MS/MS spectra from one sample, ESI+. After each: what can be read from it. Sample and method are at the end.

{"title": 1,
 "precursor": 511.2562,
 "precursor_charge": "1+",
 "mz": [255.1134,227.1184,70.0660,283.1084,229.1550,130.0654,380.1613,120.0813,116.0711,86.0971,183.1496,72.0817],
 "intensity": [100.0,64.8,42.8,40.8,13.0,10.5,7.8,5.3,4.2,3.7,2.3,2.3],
 "assignment": ["C15H15N2O2+","C14H15N2O+","C4H8N+","C16H15N2O3+","C11H21N2O3+","C9H8N+","C21H22N3O4+","C8H10N+","C5H10NO2+","","",""]}
Likely formula C27H34N4O6 ([M+H]+, ion C27H35N4O6+). Eluted at 11.2 min.

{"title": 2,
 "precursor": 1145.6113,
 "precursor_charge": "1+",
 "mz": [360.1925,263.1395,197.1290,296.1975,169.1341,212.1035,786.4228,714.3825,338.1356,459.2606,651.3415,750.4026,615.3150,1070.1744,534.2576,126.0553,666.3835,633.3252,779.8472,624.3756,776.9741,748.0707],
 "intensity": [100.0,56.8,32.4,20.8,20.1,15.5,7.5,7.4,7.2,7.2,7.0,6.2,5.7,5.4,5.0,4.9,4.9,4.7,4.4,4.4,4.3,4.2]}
Not annotated. Eluted at 11.3 min.

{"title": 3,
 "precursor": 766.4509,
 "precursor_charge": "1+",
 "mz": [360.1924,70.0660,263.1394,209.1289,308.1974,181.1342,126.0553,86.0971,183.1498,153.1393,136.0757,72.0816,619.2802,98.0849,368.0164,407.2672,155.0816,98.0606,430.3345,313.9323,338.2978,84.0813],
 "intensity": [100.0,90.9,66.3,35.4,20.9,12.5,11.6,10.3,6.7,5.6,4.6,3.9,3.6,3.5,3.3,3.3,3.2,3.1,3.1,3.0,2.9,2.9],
 "assignment": ["C19H26N3O4+","C4H8N+","C14H19N2O3+","C11H17N2O2+","C16H26N3O3+","C10H17N2O+","C6H8NO2+","C5H12N+","C10H19N2O+","C9H17N2+","C8H10NO+","","","","","","","","","","",""]}
Likely formula C40H59N7O8 ([M+H]+, ion C40H60N7O8+). Eluted at 11.8 min.

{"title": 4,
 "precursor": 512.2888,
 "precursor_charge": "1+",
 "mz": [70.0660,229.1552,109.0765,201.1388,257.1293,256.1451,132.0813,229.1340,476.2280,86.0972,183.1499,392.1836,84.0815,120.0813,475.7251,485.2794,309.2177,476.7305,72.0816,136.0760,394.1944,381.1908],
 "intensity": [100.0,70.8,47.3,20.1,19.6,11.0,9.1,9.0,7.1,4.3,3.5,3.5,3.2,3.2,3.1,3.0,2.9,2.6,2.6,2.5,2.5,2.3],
 "assignment": ["C4H8N+","C11H21N2O3+","C6H9N2+","C13H17N2+","C15H17N2O2+","C15H18N3O+","C9H10N+","C14H17N2O+","","C5H12N+","","","","","","","","","","","",""]}
Likely formula C27H37N5O5 ([M+H]+, ion C27H38N5O5+). Eluted at 12.1 min.

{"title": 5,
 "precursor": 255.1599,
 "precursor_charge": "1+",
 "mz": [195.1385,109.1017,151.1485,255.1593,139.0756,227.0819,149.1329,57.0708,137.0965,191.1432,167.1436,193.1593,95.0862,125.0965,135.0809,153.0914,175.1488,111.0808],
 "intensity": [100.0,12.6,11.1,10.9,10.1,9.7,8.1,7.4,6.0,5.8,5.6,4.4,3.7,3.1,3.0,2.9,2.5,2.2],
 "assignment": ["C12H19O2+","C8H13+","C11H19+","precursor","C8H11O2+","","C11H17+","C4H9+","C9H13O+","C13H19O+","C11H19O+","C13H21O+","","","","","",""]}
Composition C14H23O4+; not identified further. Eluted at 12.1 min.

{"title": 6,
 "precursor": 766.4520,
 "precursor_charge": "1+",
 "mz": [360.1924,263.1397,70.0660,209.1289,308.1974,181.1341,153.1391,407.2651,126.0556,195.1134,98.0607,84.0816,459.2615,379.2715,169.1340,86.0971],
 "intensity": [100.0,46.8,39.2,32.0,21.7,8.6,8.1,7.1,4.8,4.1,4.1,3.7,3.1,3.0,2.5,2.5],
 "assignment": ["C19H26N3O4+","C14H19N2O3+","C4H8N+","C11H17N2O2+","C16H26N3O3+","C10H17N2O+","C9H17N2+","C20H39O8+","C6H8NO2+","C10H15N2O2+","C5H8NO+","","","","",""]}
Likely formula C40H59N7O8 ([M+H]+, ion C40H60N7O8+). Eluted at 12.2 min.

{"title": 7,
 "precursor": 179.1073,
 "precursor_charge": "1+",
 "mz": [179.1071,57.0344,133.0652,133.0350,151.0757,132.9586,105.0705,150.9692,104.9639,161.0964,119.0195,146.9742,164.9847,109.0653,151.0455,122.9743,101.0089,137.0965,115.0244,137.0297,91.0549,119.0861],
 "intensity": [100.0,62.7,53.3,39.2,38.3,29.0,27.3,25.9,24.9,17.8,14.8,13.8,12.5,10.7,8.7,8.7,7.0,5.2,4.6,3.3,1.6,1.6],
 "assignment": ["precursor","C3H5O+","C9H9O+","","C9H11O2+","","C8H9+","","","C11H13O+","","","","C7H9O+","","","","C9H13O+","","","",""]}
Likely formula C11H14O2 ([M+H]+, ion C11H15O2+). Eluted at 12.3 min.

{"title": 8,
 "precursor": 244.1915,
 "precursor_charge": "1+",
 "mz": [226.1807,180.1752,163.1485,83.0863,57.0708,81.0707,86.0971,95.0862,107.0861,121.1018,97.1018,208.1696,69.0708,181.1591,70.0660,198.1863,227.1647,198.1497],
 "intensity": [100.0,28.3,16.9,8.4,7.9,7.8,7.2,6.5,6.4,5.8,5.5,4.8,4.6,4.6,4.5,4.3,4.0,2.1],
 "assignment": ["C13H24NO2+","C12H22N+","C12H19+","C6H11+","C4H9+","C6H9+","C5H12N+","C7H11+","C8H11+","C9H13+","C7H13+","C13H22NO+","C5H9+","C12H21O+","C4H8N+","C12H24NO+","C13H23O3+",""]}
Likely formula C13H25NO3 ([M+H]+, ion C13H26NO3+). Likely class: Fatty Acyls. Eluted at 12.4 min.
Possible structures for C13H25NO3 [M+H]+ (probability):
13-amino-13-oxotridecanoic acid, NC(=O)CCCCCCCCCCCC(=O)O (in silico) (0.21)
not listed (0.79)

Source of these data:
Sample origin: Pseudomonas donghuensis
Mass spectrometer: Q Exactive
Preparation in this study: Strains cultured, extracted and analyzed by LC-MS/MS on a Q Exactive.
Strain: HYS
Study: Tiny Earth JGI strains Batch 1
